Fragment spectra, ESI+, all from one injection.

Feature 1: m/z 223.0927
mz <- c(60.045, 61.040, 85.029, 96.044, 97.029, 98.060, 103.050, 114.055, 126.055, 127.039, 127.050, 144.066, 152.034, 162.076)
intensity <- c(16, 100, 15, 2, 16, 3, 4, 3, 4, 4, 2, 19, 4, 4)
annotation <- c("C2H6NO+", NA, "C4H5O2+", NA, "C5H5O2+", NA, NA, NA, NA, NA, NA, "C6H10NO3+ (loss of CH5NO3)", NA, NA)
Assignment: Ion C7H15N2O6+, likely [M+H]+ of C7H14N2O6; structure open. Likely class: Organooxygen compounds. Elutes at 40 s.
Candidates for C7H14N2O6 [M+H]+, with the chance of each: NC(=O)NC1OC(CO)C(O)C(O)C1O 50% | NC(=O)NC1OC(C(O)CO)C(O)C1O (in silico) 4% | other 46%

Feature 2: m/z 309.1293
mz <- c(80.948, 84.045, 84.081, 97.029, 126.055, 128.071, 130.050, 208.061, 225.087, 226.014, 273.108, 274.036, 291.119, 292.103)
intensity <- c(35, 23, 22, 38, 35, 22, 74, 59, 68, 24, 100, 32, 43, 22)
annotation <- c(NA, "C4H6NO+", "C5H10N+", "C5H5O2+", "C6H8NO2+", "C6H10NO2+", "C5H8NO3+", "C10H10NO4+", "C10H13N2O4+ (loss of CH8O4)", NA, "C11H17N2O6+ (loss of 2 H2O)", NA, "C11H19N2O7+ (loss of H2O)", "C11H18NO8+ (loss of NH3)")
Assignment: Ion C11H21N2O8+, likely [M+H]+ of C11H20N2O8; structure open. Elutes at 40 s.
Candidates for C11H20N2O8 [M+H]+, with the chance of each: NC(=O)CCC(NCC(=O)C(O)C(O)C(O)CO)C(=O)O 18% | other 82%

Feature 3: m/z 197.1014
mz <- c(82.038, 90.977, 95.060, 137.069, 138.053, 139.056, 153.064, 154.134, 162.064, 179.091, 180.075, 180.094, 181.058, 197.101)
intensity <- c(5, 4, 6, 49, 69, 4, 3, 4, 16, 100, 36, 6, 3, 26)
annotation <- c(NA, NA, NA, "C5H10N2NaO+ (loss of CH4N2O)", "C5H9NNaO2+ (loss of CH5N3)", NA, NA, NA, NA, "C6H12N4NaO+ (loss of H2O)", "C6H11N3NaO2+ (loss of NH3)", NA, NA, "C6H14N4NaO2+ precursor")
Assignment: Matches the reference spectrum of Arginine. Formula C6H14N4O2, ion [M+Na]+, structure N=C(N)NCCCC(N)C(=O)O. Elutes at 36 s.

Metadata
Species: Rattus norvegicus
Mass spectrometer: Q Exactive
Sex: female
Time: baseline
Dataset: Nicotine Feeding Response Metabolomics
